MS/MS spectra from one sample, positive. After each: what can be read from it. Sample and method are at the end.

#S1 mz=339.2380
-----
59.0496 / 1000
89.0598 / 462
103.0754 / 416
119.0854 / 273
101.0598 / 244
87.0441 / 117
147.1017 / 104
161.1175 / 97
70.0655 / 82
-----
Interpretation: Likely formula C16H34O7 ([M+H]+, ion C16H35O7+). Class: Organooxygen compounds. tR 3.2 min.
Fragment ions: 161.1175 = C8H17O3+; 147.1017 = C7H15O3+; 119.0854 = C9H11+; 103.0754 = C5H11O2+; 101.0598 = C5H9O2+; 89.0598 = C4H9O2+; 87.0441 = C4H7O2+; 59.0496 = C3H7O+

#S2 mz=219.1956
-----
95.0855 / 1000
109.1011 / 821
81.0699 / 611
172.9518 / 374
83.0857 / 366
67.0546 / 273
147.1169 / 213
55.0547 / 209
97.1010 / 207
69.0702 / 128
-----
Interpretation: Likely formula C12H26O3 ([M+H]+, ion C12H27O3+). tR 3.2 min.
Fragment ions: 109.1011 = C8H13+; 97.1010 = C7H13+; 95.0855 = C7H11+; 83.0857 = C6H11+; 81.0699 = C6H9+; 69.0702 = C5H9+; 67.0546 = C5H7+; 55.0547 = C4H7+

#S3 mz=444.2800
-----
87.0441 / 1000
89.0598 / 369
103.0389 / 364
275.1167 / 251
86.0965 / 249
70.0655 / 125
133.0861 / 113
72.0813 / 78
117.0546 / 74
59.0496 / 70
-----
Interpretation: Ion formula C19H42NO10+; adduct and structure open. tR 3.2 min.
Fragment ions: 133.0861 = C6H13O3+; 117.0546 = C5H9O3+; 103.0389 = C4H7O3+; 89.0598 = C4H9O2+; 87.0441 = C4H7O2+; 59.0496 = C3H7O+

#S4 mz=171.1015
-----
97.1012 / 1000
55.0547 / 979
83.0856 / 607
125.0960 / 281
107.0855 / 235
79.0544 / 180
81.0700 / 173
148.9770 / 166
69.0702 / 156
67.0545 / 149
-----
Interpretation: Ion formula C9H15O3+; adduct and structure open. Class: Lactones. tR 3.2 min.
Fragment ions: 125.0960 = C8H13O+ loss of CH2O2; 107.0855 = C8H11+ loss of CH2O2 + H2O; 97.1012 = C7H13+ loss of C2H2O3; 83.0856 = C6H11+ loss of C3H4O3; 81.0700 = C6H9+ loss of C3H6O3; 79.0544 = C6H7+ loss of C3H8O3; 69.0702 = C5H9+; 67.0545 = C5H7+; 55.0547 = C4H7+

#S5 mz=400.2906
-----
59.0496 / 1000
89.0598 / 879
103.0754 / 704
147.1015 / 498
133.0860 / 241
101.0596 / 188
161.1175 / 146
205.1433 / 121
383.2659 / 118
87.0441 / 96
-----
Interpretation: Likely formula C18H38O8 ([M+NH4]+, ion C18H42NO8+). Class: Organooxygen compounds. tR 3.3 min.
Fragment ions: 205.1433 = C10H21O4+; 161.1175 = C8H17O3+; 147.1015 = C7H15O3+; 133.0860 = C6H13O3+; 103.0754 = C5H11O2+; 101.0596 = C5H9O2+; 89.0598 = C4H9O2+; 87.0441 = C4H7O2+; 59.0496 = C3H7O+

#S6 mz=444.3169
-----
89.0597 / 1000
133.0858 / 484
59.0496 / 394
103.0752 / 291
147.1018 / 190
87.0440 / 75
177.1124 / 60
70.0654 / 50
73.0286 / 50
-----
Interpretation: Likely formula C20H42O9 ([M+NH4]+, ion C20H46NO9+). tR 3.4 min.
Fragment ions: 177.1124 = C8H17O4+; 147.1018 = C7H15O3+; 133.0858 = C6H13O3+; 103.0752 = C5H11O2+; 89.0597 = C4H9O2+; 87.0440 = C4H7O2+; 73.0286 = C3H5O2+; 59.0496 = C3H7O+

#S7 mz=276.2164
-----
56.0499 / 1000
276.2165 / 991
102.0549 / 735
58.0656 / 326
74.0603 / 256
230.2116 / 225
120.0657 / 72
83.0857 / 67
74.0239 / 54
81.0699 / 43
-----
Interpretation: Likely formula C14H29NO4 ([M+H]+, ion C14H30NO4+). Class: Carboxylic acids and derivatives. tR 3.4 min.
Fragment ions: 276.2165 = precursor; 230.2116 = C13H28NO2+ loss of CH2O2; 120.0657 = C4H10NO3+; 102.0549 = C4H8NO2+; 83.0857 = C6H11+; 81.0699 = C6H9+; 74.0603 = C3H8NO+; 74.0239 = C2H4NO2+; 58.0656 = C3H8N+; 56.0499 = C3H6N+

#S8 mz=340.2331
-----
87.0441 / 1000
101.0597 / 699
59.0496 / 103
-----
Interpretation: Likely formula C15H30O7 ([M+NH4]+, ion C15H34NO7+). tR 3.4 min.
Fragment ions: 101.0597 = C5H9O2+; 87.0441 = C4H7O2+; 59.0496 = C3H7O+

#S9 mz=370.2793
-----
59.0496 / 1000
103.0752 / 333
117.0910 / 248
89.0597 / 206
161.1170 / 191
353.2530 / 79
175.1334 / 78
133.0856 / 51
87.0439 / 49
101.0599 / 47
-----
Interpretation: Likely formula C17H36O7 ([M+NH4]+, ion C17H40NO7+). Class: Organooxygen compounds. tR 3.5 min.
Chance of each structure for C17H36O7 [M+NH4]+: CC(O)COC(C)COC(C)COC(C)COC(C)COCCO (in silico) 0.10; CC(CO)OCC(C)OCC(C)OCC(C)OCC(C)OCCO (in silico) 0.03; something else 0.87
Fragment ions: 353.2530 = C17H37O7+ loss of NH3; 175.1334 = C9H19O3+; 161.1170 = C8H17O3+; 133.0856 = C6H13O3+; 117.0910 = C6H13O2+; 103.0752 = C5H11O2+; 101.0599 = C5H9O2+; 89.0597 = C4H9O2+; 87.0439 = C4H7O2+; 59.0496 = C3H7O+

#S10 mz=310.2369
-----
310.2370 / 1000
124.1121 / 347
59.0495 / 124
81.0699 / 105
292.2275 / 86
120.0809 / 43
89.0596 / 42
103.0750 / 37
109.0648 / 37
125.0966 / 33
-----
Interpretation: Ion formula C18H32NO3+; adduct and structure open. tR 3.5 min.
Fragment ions: 310.2370 = precursor; 292.2275 = C18H30NO2+ loss of H2O; 125.0966 = C8H13O+; 124.1121 = C8H14N+; 120.0809 = C8H10N+; 109.0648 = C7H9O+; 103.0750 = C5H11O2+; 81.0699 = C6H9+; 59.0495 = C3H7O+

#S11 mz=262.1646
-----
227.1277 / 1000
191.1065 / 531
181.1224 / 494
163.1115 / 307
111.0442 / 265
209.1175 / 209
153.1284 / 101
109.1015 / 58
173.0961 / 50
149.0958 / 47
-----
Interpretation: Likely formula C12H20O5 ([M+NH4]+, ion C12H24NO5+). tR 3.5 min.
Chance of each structure for C12H20O5 [M+NH4]+: 4-Oxododecanedioic acid, O=C(O)CCCCCCCC(=O)CCC(=O)O 0.30; 6-Oxododecanedioic acid, O=C(O)CCCCCC(=O)CCCCC(=O)O 0.04; something else 0.66
Fragment ions: 227.1277 = C12H19O4+ loss of H2O + NH3; 209.1175 = C12H17O3+ loss of 2 H2O + NH3; 191.1065 = C12H15O2+ loss of H9NO3; 181.1224 = C11H17O2+ loss of CH7NO3; 173.0961 = C12H13O+ loss of H11NO4; 163.1115 = C11H15O+ loss of CH9NO4; 153.1284 = C10H17O+; 149.0958 = C10H13O+; 111.0442 = C6H7O2+; 109.1015 = C8H13+

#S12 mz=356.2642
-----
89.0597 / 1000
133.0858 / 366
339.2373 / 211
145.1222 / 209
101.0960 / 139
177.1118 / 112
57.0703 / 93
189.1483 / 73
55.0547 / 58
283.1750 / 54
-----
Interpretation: Likely formula C16H34O7 ([M+NH4]+, ion C16H38NO7+). Class: Organooxygen compounds. tR 3.7 min.
Chance of each structure for C16H34O7 [M+NH4]+: CCCCOCCOCCOCCOCCOCCOCCO 0.54; CC(C)COCCOCCOCCOCCOCCOCCO 0.03; something else 0.43
Fragment ions: 339.2373 = C16H35O7+ loss of NH3; 283.1750 = C12H27O7+ loss of C4H11N; 189.1483 = C10H21O3+; 177.1118 = C8H17O4+; 145.1222 = C8H17O2+; 133.0858 = C6H13O3+; 101.0960 = C6H13O+; 89.0597 = C4H9O2+; 57.0703 = C4H9+; 55.0547 = C4H7+

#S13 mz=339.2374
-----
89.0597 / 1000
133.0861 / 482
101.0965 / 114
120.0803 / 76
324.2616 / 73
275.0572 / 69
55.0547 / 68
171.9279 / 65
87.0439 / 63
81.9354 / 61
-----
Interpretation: Ion formula C16H35O7+; adduct and structure open. This ion alone may not settle the call. tR 3.7 min.
Fragment ions: 133.0861 = C6H13O3+; 101.0965 = C6H13O+; 89.0597 = C4H9O2+; 87.0439 = C4H7O2+; 55.0547 = C4H7+

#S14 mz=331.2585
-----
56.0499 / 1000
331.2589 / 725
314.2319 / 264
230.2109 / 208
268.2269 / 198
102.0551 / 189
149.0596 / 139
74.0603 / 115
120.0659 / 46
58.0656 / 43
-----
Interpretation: Likely formula C17H34N2O4 ([M+H]+, ion C17H35N2O4+). Class: Carboxylic acids and derivatives. tR 3.9 min.
Fragment ions: 331.2589 = precursor; 314.2319 = C17H32NO4+ loss of NH3; 268.2269 = C16H30NO2+ loss of CH5NO2; 230.2109 = C13H28NO2+; 149.0596 = C9H9O2+; 120.0659 = C4H10NO3+; 102.0551 = C4H8NO2+; 74.0603 = C3H8NO+; 58.0656 = C3H8N+; 56.0499 = C3H6N+

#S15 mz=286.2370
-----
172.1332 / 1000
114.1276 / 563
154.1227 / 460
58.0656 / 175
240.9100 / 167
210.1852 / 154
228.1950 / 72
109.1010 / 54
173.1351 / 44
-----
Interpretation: Ion formula C16H32NO3+; adduct and structure open. tR 3.9 min.
Fragment ions: 228.1950 = C13H26NO2+ loss of C3H6O; 210.1852 = C13H24NO+ loss of C3H8O2; 172.1332 = C9H18NO2+; 154.1227 = C9H16NO+; 114.1276 = C7H16N+; 109.1010 = C8H13+; 58.0656 = C3H8N+

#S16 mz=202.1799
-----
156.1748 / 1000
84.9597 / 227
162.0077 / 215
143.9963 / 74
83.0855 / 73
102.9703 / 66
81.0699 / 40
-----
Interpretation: Likely formula C11H23NO2 ([M+H]+, ion C11H24NO2+). Class: Carboxylic acids and derivatives. tR 3.9 min.
Chance of each structure for C11H23NO2 [M+H]+: 2-aminoundecanoic acid, CCCCCCCCCC(N)C(=O)O 0.45; CC(C)CCCCCCC(N)C(=O)O (in silico) 0.07; something else 0.48
Fragment ions: 156.1748 = C10H22N+ loss of CH2O2; 83.0855 = C6H11+; 81.0699 = C6H9+

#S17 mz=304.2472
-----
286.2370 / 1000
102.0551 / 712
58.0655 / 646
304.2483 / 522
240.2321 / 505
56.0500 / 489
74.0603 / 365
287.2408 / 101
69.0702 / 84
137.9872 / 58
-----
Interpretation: Tentative composition C16H34NO4+. tR 4.0 min.
Fragment ions: 304.2483 = precursor; 286.2370 = C16H32NO3+ loss of H2O; 240.2321 = C15H30NO+ loss of CH2O2 + H2O; 102.0551 = C4H8NO2+; 74.0603 = C3H8NO+; 69.0702 = C5H9+; 58.0655 = C3H8N+; 56.0500 = C3H6N+

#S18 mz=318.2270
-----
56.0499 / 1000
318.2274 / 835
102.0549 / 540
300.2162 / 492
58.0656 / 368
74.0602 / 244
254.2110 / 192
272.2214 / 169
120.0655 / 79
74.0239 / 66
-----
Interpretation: Likely formula C16H31NO5 ([M+H]+, ion C16H32NO5+). Class: Carboxylic acids and derivatives. tR 4.0 min.
Fragment ions: 318.2274 = precursor; 300.2162 = C16H30NO4+ loss of H2O; 272.2214 = C15H30NO3+ loss of CH2O2; 254.2110 = C15H28NO2+ loss of CH2O2 + H2O; 120.0655 = C4H10NO3+; 102.0549 = C4H8NO2+; 74.0602 = C3H8NO+; 74.0239 = C2H4NO2+; 58.0656 = C3H8N+; 56.0499 = C3H6N+

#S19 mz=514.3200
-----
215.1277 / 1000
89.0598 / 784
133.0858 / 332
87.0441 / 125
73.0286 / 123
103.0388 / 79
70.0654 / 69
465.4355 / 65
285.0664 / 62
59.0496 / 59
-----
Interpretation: Likely formula C23H44O11 ([M+NH4]+, ion C23H48NO11+). tR 4.0 min.
Fragment ions: 215.1277 = C11H19O4+; 133.0858 = C6H13O3+; 103.0388 = C4H7O3+; 89.0598 = C4H9O2+; 87.0441 = C4H7O2+; 73.0286 = C3H5O2+; 59.0496 = C3H7O+

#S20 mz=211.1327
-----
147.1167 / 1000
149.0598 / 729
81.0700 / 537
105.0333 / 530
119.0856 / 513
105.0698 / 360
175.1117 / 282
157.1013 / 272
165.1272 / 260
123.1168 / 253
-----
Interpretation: Ion formula C12H19O3+; adduct and structure open. tR 4.0 min.
Fragment ions: 175.1117 = C12H15O+ loss of 2 H2O; 165.1272 = C11H17O+ loss of CH2O2; 157.1013 = C12H13+ loss of 3 H2O; 149.0598 = C9H9O2+ loss of C3H10O; 147.1167 = C11H15+ loss of CH2O2 + H2O; 123.1168 = C9H15+ loss of C3H4O3; 119.0856 = C9H11+ loss of C3H8O3; 105.0698 = C8H9+; 105.0333 = C7H5O+; 81.0700 = C6H9+

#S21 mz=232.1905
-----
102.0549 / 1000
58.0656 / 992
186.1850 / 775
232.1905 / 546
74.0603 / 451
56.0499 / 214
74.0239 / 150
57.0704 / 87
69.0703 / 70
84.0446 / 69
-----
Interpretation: Likely formula C12H25NO3 ([M+H]+, ion C12H26NO3+). Class: Carboxylic acids and derivatives. tR 4.0 min.
Chance of each structure for C12H25NO3 [M+H]+: 2-amino-4-octoxybutanoic acid, CCCCCCCCOCCC(N)C(=O)O 0.41; something else 0.59
Fragment ions: 232.1905 = precursor; 186.1850 = C11H24NO+ loss of CH2O2; 102.0549 = C4H8NO2+; 84.0446 = C4H6NO+; 74.0603 = C3H8NO+; 74.0239 = C2H4NO2+; 69.0703 = C5H9+; 58.0656 = C3H8N+; 57.0704 = C4H9+; 56.0499 = C3H6N+

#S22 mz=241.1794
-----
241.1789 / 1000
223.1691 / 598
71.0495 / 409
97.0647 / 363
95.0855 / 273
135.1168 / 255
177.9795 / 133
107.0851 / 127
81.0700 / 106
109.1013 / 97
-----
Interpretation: Ion formula C14H25O3+; adduct and structure open. tR 4.2 min.
Fragment ions: 241.1789 = precursor; 223.1691 = C14H23O2+ loss of H2O; 135.1168 = C10H15+; 109.1013 = C8H13+; 107.0851 = C8H11+; 97.0647 = C6H9O+; 95.0855 = C7H11+; 81.0700 = C6H9+; 71.0495 = C4H7O+

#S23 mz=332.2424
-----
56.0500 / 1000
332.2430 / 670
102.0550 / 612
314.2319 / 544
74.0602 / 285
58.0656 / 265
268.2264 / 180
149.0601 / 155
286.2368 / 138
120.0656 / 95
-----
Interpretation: Likely formula C17H33NO5 ([M+H]+, ion C17H34NO5+). Class: Carboxylic acids and derivatives. tR 4.2 min.
Fragment ions: 332.2430 = precursor; 314.2319 = C17H32NO4+ loss of H2O; 286.2368 = C16H32NO3+ loss of CH2O2; 268.2264 = C16H30NO2+ loss of CH2O2 + H2O; 149.0601 = C9H9O2+; 120.0656 = C4H10NO3+; 102.0550 = C4H8NO2+; 74.0602 = C3H8NO+; 58.0656 = C3H8N+; 56.0500 = C3H6N+

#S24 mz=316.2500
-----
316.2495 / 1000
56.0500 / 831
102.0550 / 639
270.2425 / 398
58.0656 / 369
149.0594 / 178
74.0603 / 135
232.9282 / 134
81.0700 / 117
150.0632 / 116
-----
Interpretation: Ion formula C17H34NO4+; adduct and structure open. Class: Carboxylic acids and derivatives. tR 4.3 min.
Fragment ions: 316.2495 = precursor; 270.2425 = C16H32NO2+ loss of CH2O2; 149.0594 = C9H9O2+; 102.0550 = C4H8NO2+; 81.0700 = C6H9+; 74.0603 = C3H8NO+; 58.0656 = C3H8N+; 56.0500 = C3H6N+

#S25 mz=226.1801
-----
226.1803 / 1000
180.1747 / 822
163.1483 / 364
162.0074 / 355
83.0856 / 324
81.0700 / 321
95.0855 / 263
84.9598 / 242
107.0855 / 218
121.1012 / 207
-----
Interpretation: Ion formula C13H24NO2+; adduct and structure open. tR 4.4 min.
Fragment ions: 226.1803 = precursor; 180.1747 = C12H22N+ loss of CH2O2; 163.1483 = C12H19+ loss of CH5NO2; 121.1012 = C9H13+; 107.0855 = C8H11+; 95.0855 = C7H11+; 83.0856 = C6H11+; 81.0700 = C6H9+

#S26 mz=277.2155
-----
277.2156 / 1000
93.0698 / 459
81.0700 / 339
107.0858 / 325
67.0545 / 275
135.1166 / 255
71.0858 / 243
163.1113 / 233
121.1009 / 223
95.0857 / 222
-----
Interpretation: C18H30O3, seen as [M+H-H2O]+: FA 18:3;O. Belongs to fatty acid. tR 4.4 min.
Fragment ions: 277.2156 = precursor; 163.1113 = C11H15O+; 135.1166 = C10H15+; 121.1009 = C9H13+; 107.0858 = C8H11+; 95.0857 = C7H11+; 93.0698 = C7H9+; 81.0700 = C6H9+; 71.0858 = C5H11+; 67.0545 = C5H7+

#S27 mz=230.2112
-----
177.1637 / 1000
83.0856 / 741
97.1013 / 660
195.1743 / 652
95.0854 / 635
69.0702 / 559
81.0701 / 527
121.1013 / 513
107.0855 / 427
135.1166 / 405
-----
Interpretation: Ion formula C13H28NO2+; adduct and structure open. Class: Fatty Acyls. tR 4.5 min.
Fragment ions: 195.1743 = C13H23O+ loss of H2O + NH3; 177.1637 = C13H21+ loss of 2 H2O + NH3; 135.1166 = C10H15+ loss of C3H13NO2; 121.1013 = C9H13+; 107.0855 = C8H11+; 97.1013 = C7H13+; 95.0854 = C7H11+; 83.0856 = C6H11+; 81.0701 = C6H9+; 69.0702 = C5H9+

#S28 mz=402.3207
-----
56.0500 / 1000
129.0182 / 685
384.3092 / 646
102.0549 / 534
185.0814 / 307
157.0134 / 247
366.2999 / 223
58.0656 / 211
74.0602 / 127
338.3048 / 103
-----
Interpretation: Likely formula C22H43NO5 ([M+H]+, ion C22H44NO5+). Class: Carboxylic acids and derivatives. tR 4.5 min.
Fragment ions: 384.3092 = C22H42NO4+ loss of H2O; 366.2999 = C22H40NO3+ loss of 2 H2O; 338.3048 = C21H40NO2+ loss of CH2O2 + H2O; 185.0814 = C9H13O4+; 129.0182 = C5H5O4+; 102.0549 = C4H8NO2+; 74.0602 = C3H8NO+; 58.0656 = C3H8N+; 56.0500 = C3H6N+

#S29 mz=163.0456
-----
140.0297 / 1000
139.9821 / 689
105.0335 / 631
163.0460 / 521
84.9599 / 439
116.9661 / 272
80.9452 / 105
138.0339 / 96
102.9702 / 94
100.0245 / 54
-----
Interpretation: No confident match or formula. tR 4.5 min.

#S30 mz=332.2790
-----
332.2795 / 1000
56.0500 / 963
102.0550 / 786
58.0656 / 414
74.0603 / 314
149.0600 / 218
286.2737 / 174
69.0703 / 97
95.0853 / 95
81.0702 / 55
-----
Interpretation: Likely formula C18H37NO4 ([M+H]+, ion C18H38NO4+). tR 4.6 min.
Fragment ions: 332.2795 = precursor; 286.2737 = C17H36NO2+ loss of CH2O2; 102.0550 = C4H8NO2+; 95.0853 = C7H11+; 81.0702 = C6H9+; 74.0603 = C3H8NO+; 69.0703 = C5H9+; 58.0656 = C3H8N+; 56.0500 = C3H6N+

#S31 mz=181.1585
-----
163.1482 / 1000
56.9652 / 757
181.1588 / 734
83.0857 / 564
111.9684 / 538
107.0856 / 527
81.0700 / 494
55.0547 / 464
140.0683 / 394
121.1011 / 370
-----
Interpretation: Ion formula C12H21O+; adduct and structure open. tR 4.6 min.
Fragment ions: 181.1588 = precursor; 163.1482 = C12H19+ loss of H2O; 121.1011 = C9H13+ loss of C3H8O; 107.0856 = C8H11+ loss of C4H10O; 83.0857 = C6H11+ loss of C6H10O; 81.0700 = C6H9+; 55.0547 = C4H7+

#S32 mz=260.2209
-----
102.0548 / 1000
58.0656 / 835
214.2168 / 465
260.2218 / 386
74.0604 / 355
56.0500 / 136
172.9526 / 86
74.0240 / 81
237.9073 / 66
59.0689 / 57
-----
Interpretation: Likely formula C14H29NO3 ([M+H]+, ion C14H30NO3+). Class: Carboxylic acids and derivatives. tR 4.8 min.
Fragment ions: 260.2218 = precursor; 214.2168 = C13H28NO+ loss of CH2O2; 102.0548 = C4H8NO2+; 74.0604 = C3H8NO+; 74.0240 = C2H4NO2+; 58.0656 = C3H8N+; 56.0500 = C3H6N+

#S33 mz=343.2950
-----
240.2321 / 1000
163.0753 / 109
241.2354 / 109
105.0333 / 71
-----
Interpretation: Ion formula C19H39N2O3+; adduct and structure open. Class: Carboxylic acids and derivatives. tR 4.9 min.
Fragment ions: 240.2321 = C15H30NO+; 163.0753 = C10H11O2+; 105.0333 = C7H5O+

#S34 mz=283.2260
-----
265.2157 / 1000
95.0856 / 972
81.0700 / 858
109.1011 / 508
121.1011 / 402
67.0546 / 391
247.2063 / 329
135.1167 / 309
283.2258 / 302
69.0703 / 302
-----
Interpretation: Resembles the [M+H-H2O]+ spectrum of 8-hydroxy-8-(3-octyloxiran-2-yl)octanoic acid (CCCCCCCCC1OC1C(O)CCCCCCC(=O)O, m/z 297.2424); the precursor differs by -CH2. That gives C17H31O3+. The scaffold is a hypothesis. tR 5.2 min.
Fragment ions: 283.2258 = precursor; 265.2157 = C17H29O2+ loss of H2O; 247.2063 = C17H27O+ loss of 2 H2O; 135.1167 = C10H15+; 121.1011 = C9H13+; 109.1011 = C8H13+; 95.0856 = C7H11+; 81.0700 = C6H9+; 69.0703 = C5H9+; 67.0546 = C5H7+

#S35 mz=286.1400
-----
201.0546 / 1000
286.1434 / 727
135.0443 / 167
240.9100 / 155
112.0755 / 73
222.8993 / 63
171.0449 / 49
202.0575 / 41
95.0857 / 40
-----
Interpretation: No annotation. tR 5.3 min.

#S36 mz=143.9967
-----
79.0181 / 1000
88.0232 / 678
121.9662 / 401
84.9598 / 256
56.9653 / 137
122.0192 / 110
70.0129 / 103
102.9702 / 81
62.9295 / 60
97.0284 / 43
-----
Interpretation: Unknown. tR 5.3 min.

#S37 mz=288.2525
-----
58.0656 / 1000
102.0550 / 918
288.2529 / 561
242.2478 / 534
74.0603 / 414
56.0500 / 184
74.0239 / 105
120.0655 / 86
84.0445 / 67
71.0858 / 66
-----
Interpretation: Likely formula C16H33NO3 ([M+H]+, ion C16H34NO3+). Class: Carboxylic acids and derivatives. tR 5.4 min.
Fragment ions: 288.2529 = precursor; 242.2478 = C15H32NO+ loss of CH2O2; 120.0655 = C4H10NO3+; 102.0550 = C4H8NO2+; 84.0445 = C4H6NO+; 74.0603 = C3H8NO+; 74.0239 = C2H4NO2+; 71.0858 = C5H11+; 58.0656 = C3H8N+; 56.0500 = C3H6N+

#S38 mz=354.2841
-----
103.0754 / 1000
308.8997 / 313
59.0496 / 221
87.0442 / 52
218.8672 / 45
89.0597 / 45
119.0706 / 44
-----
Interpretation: Likely formula C17H36O6 ([M+NH4]+, ion C17H40NO6+). Class: Organooxygen compounds. tR 5.6 min.
Chance of each structure for C17H36O6 [M+NH4]+: CCCCOCCOCCOCOCCOCCOCCCC 0.42; something else 0.58
Fragment ions: 119.0706 = C5H11O3+; 103.0754 = C5H11O2+; 89.0597 = C4H9O2+; 87.0442 = C4H7O2+; 59.0496 = C3H7O+

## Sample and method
Species: Homo sapiens
Mass spectrometer: Q Exactive
Time: 12:00 h
Extract: 80% methanol
Material: saliva
Data set: SEED - Saliva Dataset
